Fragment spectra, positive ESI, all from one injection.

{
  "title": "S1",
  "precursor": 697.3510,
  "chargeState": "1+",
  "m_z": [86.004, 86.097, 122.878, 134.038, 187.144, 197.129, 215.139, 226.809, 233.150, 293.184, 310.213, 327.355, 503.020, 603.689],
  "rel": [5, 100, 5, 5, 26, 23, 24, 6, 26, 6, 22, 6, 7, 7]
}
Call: Not annotated. Observed at 2.4 min.

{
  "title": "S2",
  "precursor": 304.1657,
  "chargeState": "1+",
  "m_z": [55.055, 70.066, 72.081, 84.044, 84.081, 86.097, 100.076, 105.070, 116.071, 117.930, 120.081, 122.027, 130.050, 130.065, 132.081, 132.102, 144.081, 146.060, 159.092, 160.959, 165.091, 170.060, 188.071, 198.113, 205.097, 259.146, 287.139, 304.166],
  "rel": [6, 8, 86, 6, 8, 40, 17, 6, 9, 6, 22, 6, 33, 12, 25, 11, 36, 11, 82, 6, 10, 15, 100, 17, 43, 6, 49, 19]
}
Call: Formula C16H21N3O3, ion [M+H]+. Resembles Val-trp (CC(C)C(N)C(=O)NC(Cc1c[nH]c2ccccc12)C(=O)O) but not peak for peak; possibly an isomer. Observed at 2.3 min.
Annotated peaks: 55.055 C4H7+; 70.066 C4H8N+; 72.081 C4H10N+; 84.044 C4H6NO+; 84.081 C5H10N+; 86.097 C5H12N+; 116.071 C5H10NO2+; 120.081 C8H10N+; 130.065 C9H8N+; 132.081 C9H10N+; 144.081 C10H10N+; 146.060 C9H8NO+; 159.092 C10H11N2+; 170.060 C11H8NO+; 188.071 C11H10NO2+; 205.097 C11H13N2O2+; 287.139 C16H19N2O3+; 304.166 C16H22N3O3+ precursor

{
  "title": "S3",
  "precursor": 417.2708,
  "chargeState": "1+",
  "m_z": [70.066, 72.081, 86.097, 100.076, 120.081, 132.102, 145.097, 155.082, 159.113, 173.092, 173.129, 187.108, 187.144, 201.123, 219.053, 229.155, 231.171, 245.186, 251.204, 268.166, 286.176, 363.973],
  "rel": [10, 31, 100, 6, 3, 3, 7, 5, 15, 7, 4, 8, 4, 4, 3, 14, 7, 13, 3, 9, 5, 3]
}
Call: Likely formula C19H36N4O6 ([M+H]+, ion C19H37N4O6+). Likely class: Polypeptides. Estimated probability 0.97. Observed at 2.7 min.
Annotated peaks: 70.066 C4H8N+; 72.081 C4H10N+; 86.097 C5H12N+; 100.076 C5H10NO+; 145.097 C6H13N2O2+; 155.082 C7H11N2O2+; 159.113 C7H15N2O2+; 173.092 C7H13N2O3+; 173.129 C8H17N2O2+; 187.108 C8H15N2O3+; 229.155 C11H21N2O3+; 231.171 C11H23N2O3+; 245.186 C12H25N2O3+; 268.166 C13H22N3O3+; 286.176 C13H24N3O4+
Structure candidates for C19H36N4O6 [M+H]+, most likely first: 0.07 CCC(C)C(NC(=O)C(CC(C)C)NC(=O)C(NC(=O)C(C)N)C(C)O)C(=O)O (in silico); 0.04 CCC(C)C(NC(=O)C(NC(=O)C(C)N)C(C)O)C(=O)NC(CC(C)C)C(=O)O (in silico); 0.03 CCC(C)C(NC(=O)C(NC(=O)C(NC(=O)C(C)N)C(C)O)C(C)CC)C(=O)O (in silico); 0.86 something else

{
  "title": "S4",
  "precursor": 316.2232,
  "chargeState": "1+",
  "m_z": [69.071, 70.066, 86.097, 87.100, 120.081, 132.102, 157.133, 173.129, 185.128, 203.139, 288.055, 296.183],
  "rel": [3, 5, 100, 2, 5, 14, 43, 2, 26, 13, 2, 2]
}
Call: Likely formula C15H29N3O4 ([M+H]+, ion C15H30N3O4+). Estimated probability 0.98. Observed at 2.7 min.
Annotated peaks: 70.066 C4H8N+; 86.097 C5H12N+; 120.081 C8H10N+; 132.102 C6H14NO2+; 157.133 C8H17N2O+; 185.128 C9H17N2O2+; 203.139 C9H19N2O3+
Structure candidates for C15H29N3O4 [M+H]+, most likely first: 0.08 Ala-Ile-Ile, CCC(C)C(NC(=O)C(NC(=O)C(C)N)C(C)CC)C(=O)O; 0.06 Ala-Ile-Leu, CCC(C)C(NC(=O)C(C)N)C(=O)NC(CC(C)C)C(=O)O; 0.05 Ala-Leu-Ile, CCC(C)C(NC(=O)C(CC(C)C)NC(=O)C(C)N)C(=O)O; 0.03 Ala-Leu-Leu, CC(C)CC(NC(=O)C(CC(C)C)NC(=O)C(C)N)C(=O)O; 0.78 something else

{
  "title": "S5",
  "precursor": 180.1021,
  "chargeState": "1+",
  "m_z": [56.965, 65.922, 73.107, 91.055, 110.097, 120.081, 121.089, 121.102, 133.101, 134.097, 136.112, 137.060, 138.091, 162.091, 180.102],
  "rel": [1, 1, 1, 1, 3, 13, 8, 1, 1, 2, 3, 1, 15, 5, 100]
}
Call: Ion formula C10H14NO2+; adduct and structure open. Estimated probability 0.99. Observed at 2.9 min.
Annotated peaks: 91.055 C7H7+; 110.097 C7H12N+; 120.081 C8H10N+; 121.089 C8H11N+•; 121.102 C9H13+; 134.097 C9H12N+; 136.112 C9H14N+; 137.060 C8H9O2+; 138.091 C8H12NO+; 162.091 C10H12NO+; 180.102 C10H14NO2+ precursor

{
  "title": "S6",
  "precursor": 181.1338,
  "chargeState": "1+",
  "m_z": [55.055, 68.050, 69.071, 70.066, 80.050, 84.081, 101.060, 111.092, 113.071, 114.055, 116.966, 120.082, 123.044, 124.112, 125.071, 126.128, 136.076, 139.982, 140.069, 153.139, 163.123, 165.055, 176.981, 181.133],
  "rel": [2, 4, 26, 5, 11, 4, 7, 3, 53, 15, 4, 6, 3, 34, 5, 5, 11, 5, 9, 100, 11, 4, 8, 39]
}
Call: Ion formula C10H17N2O+; adduct and structure open. Estimated probability 1.00. Observed at 2.3 min.
Annotated peaks: 69.071 C5H9+; 70.066 C4H8N+; 80.050 C5H6N+; 84.081 C5H10N+; 113.071 C5H9N2O+; 120.082 C8H10N+; 124.112 C8H14N+; 125.071 C6H9N2O+; 126.128 C8H16N+; 136.076 C8H10NO+; 153.139 C9H17N2+; 163.123 C10H15N2+; 181.133 C10H17N2O+ precursor

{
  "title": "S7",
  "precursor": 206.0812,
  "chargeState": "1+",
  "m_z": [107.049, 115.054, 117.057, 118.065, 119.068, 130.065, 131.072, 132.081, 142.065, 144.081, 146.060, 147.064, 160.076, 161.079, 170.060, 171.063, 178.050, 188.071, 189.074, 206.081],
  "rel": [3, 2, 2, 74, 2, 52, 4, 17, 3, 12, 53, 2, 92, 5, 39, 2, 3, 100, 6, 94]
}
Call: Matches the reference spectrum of Indolelactic acid. Formula C11H11NO3, ion [M+H]+, structure O=C(O)C(O)Cc1c[nH]c2ccccc12. A positional isomer or stereoisomer could give the same spectrum. Observed at 2.8 min.
Annotated peaks: 115.054 C9H7+; 118.065 C8H8N+ (piece *c1c[nH]c2ccccc12); 130.065 C9H8N+ indolylmethyl (quinolinium); 132.081 C9H10N+ (piece *Cc1c[nH]c2ccccc12); 142.065 C10H8N+; 144.081 C10H10N+; 146.060 C9H8NO+; 160.076 C10H10NO+; 170.060 C11H8NO+; 188.071 C11H10NO2+; 206.081 C11H12NO3+ precursor

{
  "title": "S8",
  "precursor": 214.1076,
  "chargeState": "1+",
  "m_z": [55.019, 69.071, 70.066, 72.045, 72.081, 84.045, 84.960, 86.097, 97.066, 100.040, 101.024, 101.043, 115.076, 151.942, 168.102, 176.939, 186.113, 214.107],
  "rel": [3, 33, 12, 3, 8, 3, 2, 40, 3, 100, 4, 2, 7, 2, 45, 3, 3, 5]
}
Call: Ion formula C10H16NO4+; adduct and structure open. Estimated probability 1.00. Observed at 2.4 min.
Annotated peaks: 69.071 C5H9+; 70.066 C4H8N+; 72.081 C4H10N+; 86.097 C5H12N+; 100.040 C4H6NO2+; 101.024 C4H5O3+; 115.076 C6H11O2+; 168.102 C9H14NO2+; 214.107 C10H16NO4+ precursor

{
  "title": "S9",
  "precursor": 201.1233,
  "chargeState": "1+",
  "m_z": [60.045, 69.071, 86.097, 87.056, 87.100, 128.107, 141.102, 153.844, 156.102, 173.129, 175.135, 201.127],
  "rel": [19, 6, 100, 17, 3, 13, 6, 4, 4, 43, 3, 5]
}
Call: Likely formula C9H16N2O3 ([M+H]+, ion C9H17N2O3+). Likely class: Carboxylic acids and derivatives. Estimated probability 0.87. Observed at 2.6 min.
Annotated peaks: 60.045 C2H6NO+; 69.071 C5H9+; 86.097 C5H12N+; 87.056 C3H7N2O+; 128.107 C7H14NO+; 141.102 C7H13N2O+; 173.129 C8H17N2O2+
Structure candidates for C9H16N2O3 [M+H]+, most likely first: 0.29 Cyclo-(Ile-Ser), CCC(C)C1NC(=O)C(CO)NC1=O; 0.19 CC(C)CC1N=C(O)C(CO)N=C1O; 0.52 something else

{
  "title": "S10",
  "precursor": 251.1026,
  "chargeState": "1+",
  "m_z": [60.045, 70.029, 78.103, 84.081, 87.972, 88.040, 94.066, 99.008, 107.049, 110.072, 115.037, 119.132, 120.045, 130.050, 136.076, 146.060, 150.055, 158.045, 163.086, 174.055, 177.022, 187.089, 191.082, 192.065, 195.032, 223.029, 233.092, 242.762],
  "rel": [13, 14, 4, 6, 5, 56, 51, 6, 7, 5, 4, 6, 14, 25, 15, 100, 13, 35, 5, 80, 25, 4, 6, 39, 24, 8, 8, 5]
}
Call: Level 2: C12H14N2O4 | [M+H]+ | CC(=O)NC(CC(=O)c1ccccc1N)C(=O)O. Observed at 2.5 min.
Annotated peaks: 60.045 C2H6NO+; 70.029 C3H4NO+; 88.040 C3H6NO2+; 94.066 C6H8N+ (piece *c1ccccc1N); 99.008 C4H3O3+; 120.045 C7H6NO+ (piece *C(=O)c1ccccc1N); 130.050 C5H8NO3+ (piece *CC(NC(C)=O)C(=O)O); 136.076 C8H10NO+ (piece *CC(=O)c1ccccc1N); 146.060 C9H8NO+; 150.055 C8H8NO2+; 158.045 C6H8NO4+ (piece *C(=O)CC(NC(C)=O)C(=O)O); 163.086 C9H11N2O+; 174.055 C10H8NO2+; 191.082 C10H11N2O2+; 192.065 C10H10NO3+ (piece *C(CC(=O)c1ccccc1N)C(=O)O); 233.092 C12H13N2O3+

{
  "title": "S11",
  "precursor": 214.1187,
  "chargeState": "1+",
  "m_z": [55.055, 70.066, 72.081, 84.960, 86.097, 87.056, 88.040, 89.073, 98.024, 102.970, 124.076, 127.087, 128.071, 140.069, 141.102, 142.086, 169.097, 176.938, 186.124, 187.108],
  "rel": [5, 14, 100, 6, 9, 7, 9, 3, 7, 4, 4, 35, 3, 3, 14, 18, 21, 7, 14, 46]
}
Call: Ion formula C9H16N3O3+; adduct and structure open. Likely class: Carboxylic acids and derivatives. Estimated probability 0.92. Observed at 2.0 min.
Annotated peaks: 55.055 C4H7+; 70.066 C4H8N+; 72.081 C4H10N+; 86.097 C5H12N+; 87.056 C3H7N2O+; 88.040 C3H6NO2+; 98.024 C4H4NO2+; 127.087 C6H11N2O+; 141.102 C7H13N2O+; 142.086 C7H12NO2+; 169.097 C8H13N2O2+; 186.124 C8H16N3O2+; 187.108 C8H15N2O3+
Structure candidates, most likely first: 0.14 Asn-Val, CC(C)C(NC(=O)C(N)CC(N)=O)C(=O)O as [M+H-H2O]+; 0.07 2-[(2S,5S)-3,6-dioxo-5-propan-2-ylpiperazin-2-yl]acetamide, CC(C)C1NC(=O)C(CC(N)=O)NC1=O as [M+H]+ (in silico); 0.79 something else

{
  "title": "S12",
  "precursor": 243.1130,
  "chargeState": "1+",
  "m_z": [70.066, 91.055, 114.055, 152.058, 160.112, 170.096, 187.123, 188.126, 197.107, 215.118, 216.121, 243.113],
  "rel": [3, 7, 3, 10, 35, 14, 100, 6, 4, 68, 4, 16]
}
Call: Ion formula C14H15N2O2+; adduct and structure open. Estimated probability 0.99. Observed at 2.6 min.
Annotated peaks: 91.055 C7H7+; 160.112 C11H14N+; 170.096 C12H12N+; 187.123 C12H15N2+; 215.118 C13H15N2O+; 243.113 C14H15N2O2+ precursor

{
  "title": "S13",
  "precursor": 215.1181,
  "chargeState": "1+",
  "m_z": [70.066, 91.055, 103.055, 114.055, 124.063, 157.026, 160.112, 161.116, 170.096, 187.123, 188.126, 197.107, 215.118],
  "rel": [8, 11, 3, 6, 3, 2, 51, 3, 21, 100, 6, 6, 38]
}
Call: Ion formula C13H15N2O+; adduct and structure open. Estimated probability 0.97. Observed at 2.6 min.
Annotated peaks: 70.066 C4H8N+; 91.055 C7H7+; 160.112 C11H14N+; 170.096 C12H12N+; 187.123 C12H15N2+; 197.107 C13H13N2+; 215.118 C13H15N2O+ precursor

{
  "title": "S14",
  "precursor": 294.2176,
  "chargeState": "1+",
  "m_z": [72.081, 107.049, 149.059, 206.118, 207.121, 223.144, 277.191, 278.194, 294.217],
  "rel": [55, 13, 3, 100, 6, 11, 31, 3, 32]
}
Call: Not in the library, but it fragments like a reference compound (NCCCCNCCCNC(=O)C=Cc1ccccc1) offset by +18.0106 = +H2O. That gives C16H28N3O2+. Reads as water added: a hydrated form, or a less dehydrated ion of the same compound. The formula is firmer than the structure. Observed at 2.8 min.
Annotated peaks: 72.081 C4H10N+; 149.059 C9H9O2+; 206.118 C12H16NO2+; 223.144 C12H19N2O2+; 277.191 C16H25N2O2+; 294.217 C16H28N3O2+ precursor

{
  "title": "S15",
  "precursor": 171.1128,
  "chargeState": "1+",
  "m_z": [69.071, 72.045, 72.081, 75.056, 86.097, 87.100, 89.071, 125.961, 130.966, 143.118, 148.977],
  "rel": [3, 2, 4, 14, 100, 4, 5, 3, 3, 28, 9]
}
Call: Ion formula C8H15N2O2+; adduct and structure open. Estimated probability 1.00. Observed at 2.7 min.
Annotated peaks: 75.056 C2H7N2O+; 86.097 C5H12N+; 89.071 C3H9N2O+; 143.118 C7H15N2O+
Structure candidates, most likely first: 0.30 Gly-Ile, CCC(C)C(NC(=O)CN)C(=O)O as [M+H-H2O]+; 0.07 CCC(C)C1NC(=O)CNC1=O as [M+H]+; 0.03 Gly-Leu, CC(C)CC(NC(=O)CN)C(=O)O as [M+H-H2O]+; 0.60 something else

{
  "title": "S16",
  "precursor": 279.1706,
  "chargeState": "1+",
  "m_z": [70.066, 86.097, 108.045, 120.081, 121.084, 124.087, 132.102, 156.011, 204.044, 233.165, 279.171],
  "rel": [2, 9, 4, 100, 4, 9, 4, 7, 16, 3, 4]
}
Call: Likely formula C15H22N2O3 ([M+H]+, ion C15H23N2O3+). Likely class: Carboxylic acids and derivatives. Estimated probability 0.99. Observed at 2.5 min.
Annotated peaks: 86.097 C5H12N+; 120.081 C8H10N+; 279.171 C15H23N2O3+ precursor
Structure candidates for C15H22N2O3 [M+H]+, most likely first: 0.06 H-Phe-Leu-OH, CC(C)CC(NC(=O)C(N)Cc1ccccc1)C(=O)O; 0.04 Phenylalanylisoleucine, CCC(C)C(NC(=O)C(N)Cc1ccccc1)C(=O)O; 0.90 something else

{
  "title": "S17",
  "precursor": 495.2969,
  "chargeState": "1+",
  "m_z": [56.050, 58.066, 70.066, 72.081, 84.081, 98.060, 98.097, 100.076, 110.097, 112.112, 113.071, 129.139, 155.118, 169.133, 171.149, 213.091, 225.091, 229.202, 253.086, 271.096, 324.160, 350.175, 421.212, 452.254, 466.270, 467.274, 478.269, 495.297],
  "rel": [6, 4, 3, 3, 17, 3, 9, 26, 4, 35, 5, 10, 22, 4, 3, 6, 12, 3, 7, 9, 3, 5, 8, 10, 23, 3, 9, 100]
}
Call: Likely formula C28H38N4O4 ([M+H]+, ion C28H39N4O4+). Likely class: Macrolactams. Estimated probability 0.98. Observed at 2.5 min.
Annotated peaks: 56.050 C3H6N+; 58.066 C3H8N+; 70.066 C4H8N+; 72.081 C4H10N+; 84.081 C5H10N+; 98.060 C5H8NO+; 98.097 C6H12N+; 100.076 C5H10NO+; 110.097 C7H12N+; 112.112 C7H14N+; 113.071 C5H9N2O+; 129.139 C7H17N2+; 155.118 C8H15N2O+; 169.133 C9H17N2O+; 171.149 C9H19N2O+; 213.091 C14H13O2+; 225.091 C15H13O2+; 229.202 C11H25N4O+; 253.086 C16H13O3+; 271.096 C16H15O4+; 324.160 C20H22NO3+; 350.175 C22H24NO3+; 421.212 C25H29N2O4+; 452.254 C26H34N3O4+; 466.270 C27H36N3O4+; 478.269 C28H36N3O4+; 495.297 C28H39N4O4+ precursor
Structure candidates for C28H38N4O4 [M+H]+, most likely first: 0.18 O=C1CC2NCCCNCCCCN(CCCN1)C(=O)CCc1ccc(O)c(c1)Oc1ccc2cc1 (in silico); 0.82 something else

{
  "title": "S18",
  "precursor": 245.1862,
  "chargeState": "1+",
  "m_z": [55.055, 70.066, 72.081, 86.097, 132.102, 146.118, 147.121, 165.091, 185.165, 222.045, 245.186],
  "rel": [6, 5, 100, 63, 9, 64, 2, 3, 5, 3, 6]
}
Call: Likely formula C12H24N2O3 ([M+H]+, ion C12H25N2O3+). Likely class: Carboxylic acids and derivatives. Estimated probability 1.00. Observed at 2.7 min.
Annotated peaks: 55.055 C4H7+; 70.066 C4H8N+; 72.081 C4H10N+; 86.097 C5H12N+; 132.102 C6H14NO2+; 146.118 C7H16NO2+; 185.165 C10H21N2O+; 245.186 C12H25N2O3+ precursor

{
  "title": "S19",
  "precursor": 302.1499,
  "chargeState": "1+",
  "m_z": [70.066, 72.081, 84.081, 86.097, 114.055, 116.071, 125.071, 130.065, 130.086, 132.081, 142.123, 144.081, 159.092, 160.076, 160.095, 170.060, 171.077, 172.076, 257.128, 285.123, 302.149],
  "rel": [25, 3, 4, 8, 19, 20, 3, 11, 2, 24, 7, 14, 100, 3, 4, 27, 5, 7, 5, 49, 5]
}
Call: Level 3: C16H19N3O3 | [M+H]+ | trp-pro or isomer | NC(Cc1c[nH]c2ccccc12)C(=O)N1CCCC1C(=O)O. Belongs to Organic acids and derivatives / Carboxylic acids and derivatives. Observed at 2.5 min.
Annotated peaks: 132.081 C9H10N+; 144.081 C10H10N+; 159.092 C10H11N2+; 170.060 C11H8NO+; 257.128 C15H17N2O2+; 285.123 C16H17N2O3+; 302.149 C16H20N3O3+ precursor

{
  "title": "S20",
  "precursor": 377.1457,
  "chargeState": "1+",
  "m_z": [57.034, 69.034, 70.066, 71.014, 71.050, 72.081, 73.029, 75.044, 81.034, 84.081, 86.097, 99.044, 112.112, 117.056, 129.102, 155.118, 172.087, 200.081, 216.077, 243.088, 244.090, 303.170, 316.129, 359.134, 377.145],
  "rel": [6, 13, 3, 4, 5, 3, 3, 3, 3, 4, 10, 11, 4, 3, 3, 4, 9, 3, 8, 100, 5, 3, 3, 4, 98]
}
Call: Level 2: Riboflavin | C17H20N4O6 | [M+H]+ | Cc1cc2nc3c(O)nc(=O)nc-3n(CC(O)C(O)C(O)CO)c2cc1C. Belongs to Organoheterocyclic compounds / Pteridines and derivatives. Observed at 2.5 min.
Annotated peaks: 57.034 C3H5O+; 69.034 C4H5O+; 71.014 C3H3O2+; 71.050 C4H7O+; 73.029 C3H5O2+; 75.044 C3H7O2+; 81.034 C5H5O+; 99.044 C5H7O2+; 117.056 C5H9O3+; 172.087 C10H10N3+; 200.081 C11H10N3O+; 216.077 C11H10N3O2+; 316.129 C16H18N3O4+; 359.134 C17H19N4O5+; 377.145 C17H21N4O6+ precursor

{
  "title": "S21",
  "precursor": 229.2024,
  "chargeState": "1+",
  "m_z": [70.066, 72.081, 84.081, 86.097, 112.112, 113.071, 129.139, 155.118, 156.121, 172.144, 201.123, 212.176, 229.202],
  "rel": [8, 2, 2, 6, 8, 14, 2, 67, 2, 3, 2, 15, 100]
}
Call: Likely formula C11H24N4O ([M+H]+, ion C11H25N4O+). Estimated probability 0.92. Observed at 2.5 min.
Annotated peaks: 70.066 C4H8N+; 86.097 C5H12N+; 112.112 C7H14N+; 113.071 C5H9N2O+; 155.118 C8H15N2O+; 172.144 C8H18N3O+; 212.176 C11H22N3O+; 229.202 C11H25N4O+ precursor
Structure candidates for C11H24N4O [M+H]+, most likely first: 0.15 NCCCNCCCCN1CCCNC1=O (in silico); 0.03 N-(3-aminopropyl)-N'-(3-isocyanatopropyl)butane-1,4-diamine, NCCCNCCCCNCCCN=C=O; 0.82 something else

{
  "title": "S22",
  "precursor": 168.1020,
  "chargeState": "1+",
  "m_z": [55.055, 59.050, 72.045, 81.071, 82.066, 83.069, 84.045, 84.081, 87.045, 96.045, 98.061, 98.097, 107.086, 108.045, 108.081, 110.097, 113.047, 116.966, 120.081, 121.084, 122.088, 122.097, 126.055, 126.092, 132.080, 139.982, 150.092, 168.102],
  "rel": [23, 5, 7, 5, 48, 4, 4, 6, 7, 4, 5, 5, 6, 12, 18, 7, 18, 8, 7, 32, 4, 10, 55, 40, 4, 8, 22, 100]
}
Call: Ion formula C9H14NO2+; adduct and structure open. Estimated probability 0.92. Observed at 2.7 min.
Annotated peaks: 55.055 C4H7+; 59.050 C3H7O+; 72.045 C3H6NO+; 81.071 C6H9+; 82.066 C5H8N+; 84.045 C4H6NO+; 84.081 C5H10N+; 87.045 C4H7O2+; 96.045 C5H6NO+; 98.061 C5H8NO+; 98.097 C6H12N+; 107.086 C8H11+; 108.045 C6H6NO+; 108.081 C7H10N+; 110.097 C7H12N+; 120.081 C8H10N+; 122.097 C8H12N+; 126.055 C6H8NO2+; 126.092 C7H12NO+; 132.080 C9H10N+; 150.092 C9H12NO+; 168.102 C9H14NO2+ precursor

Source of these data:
Source: Rattus norvegicus
Instrument: Q Exactive
Study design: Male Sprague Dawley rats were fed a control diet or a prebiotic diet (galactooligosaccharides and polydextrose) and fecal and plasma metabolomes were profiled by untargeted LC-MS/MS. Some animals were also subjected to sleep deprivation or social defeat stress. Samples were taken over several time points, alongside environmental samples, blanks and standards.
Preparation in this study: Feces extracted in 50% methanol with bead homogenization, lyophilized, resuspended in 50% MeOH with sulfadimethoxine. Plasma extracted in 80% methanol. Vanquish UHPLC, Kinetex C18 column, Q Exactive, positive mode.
Treatment: prebiotic diet (GOS and polydextrose)
Method: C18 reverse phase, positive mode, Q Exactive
Strain: Sprague Dawley
Material: feces
Extract: methanol-water methanol-water (1:1)
Latitude and longitude as deposited: 42.06 N, 87.67 W
Sleep: sleep deprivation
Time: time point 3
Project: ONR Primary - Stool and Plasma
